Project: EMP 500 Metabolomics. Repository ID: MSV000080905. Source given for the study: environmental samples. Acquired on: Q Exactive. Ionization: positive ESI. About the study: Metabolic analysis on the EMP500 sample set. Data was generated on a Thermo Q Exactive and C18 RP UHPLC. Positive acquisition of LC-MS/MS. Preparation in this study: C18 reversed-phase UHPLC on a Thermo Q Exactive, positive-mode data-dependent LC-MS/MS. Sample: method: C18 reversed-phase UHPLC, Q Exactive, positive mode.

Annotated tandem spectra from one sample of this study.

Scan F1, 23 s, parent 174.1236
57.045:7 = C2H5N2+, 60.081:3 = C3H10N+, 70.065:5 = C4H8N+, 71.061:13 = C3H7N2+, 72.081:49 = C4H10N+, 84.081:9 = C5H10N+, 86.060:5 = C4H8NO+, 86.096:11 = C5H12N+, 87.044:20 = C4H7O2+, 88.087:3 = C3H10N3+, 104.071:11 = C4H10NO2+, 114.055:15 = C5H8NO2+, 115.087:3 = C5H11N2O+, 118.086:33 = C5H12NO2+, 128.071:3 = C6H10NO2+, 129.102:39 = C6H13N2O+, 157.097:3 = C7H13N2O2+, 174.124:100 = C7H16N3O2+ precursor
Result: Likely formula C7H15N3O2 ([M+H]+, ion C7H16N3O2+).
Chance of each structure for C7H15N3O2 [M+H]+: 5% CN=C(N)NC(C(=O)O)C(C)C (in silico) | 4% CN=C(NC)NCCCC(=O)O (in silico) | 4% NIO, CC(=N)NCCCC(N)C(=O)O | 87% something else

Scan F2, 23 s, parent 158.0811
70.065:7 = C4H8N+, 72.081:11 = C4H10N+, 80.050:94 = C5H6N+, 82.065:14 = C5H8N+, 84.081:6 = C5H10N+, 85.028:11 = C4H5O2+, 86.096:4, 98.060:39 = C5H8NO+, 100.076:24 = C5H10NO+, 112.076:100 = C6H10NO+, 112.112:6, 113.023:20 = C5H5O3+, 116.070:4, 125.003:4, 126.055:8 = C6H8NO2+, 129.102:4, 130.086:30 = C6H12NO2+, 158.081:91 = C7H12NO3+ precursor
Result: Ion formula C7H12NO3+; adduct and structure open.

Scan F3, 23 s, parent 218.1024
56.050:20 = C3H6N+, 60.081:10 = C3H10N+, 70.065:9 = C4H8N+, 72.081:100 = C4H10N+, 73.084:10, 74.060:19 = C3H8NO+, 84.081:13 = C5H10N+, 85.028:15 = C4H5O2+, 86.096:8 = C5H12N+, 88.039:21 = C3H6NO2+, 102.055:36 = C4H8NO2+, 116.071:8 = C5H10NO2+, 121.065:31 = C8H9O+, 126.091:21 = C7H12NO+, 128.071:51 = C6H10NO2+, 172.097:71 = C8H14NO3+, 201.021:16, 218.103:18 = C9H16NO5+ precursor
Result: Best ion formula, uncertain: C9H16NO5+.
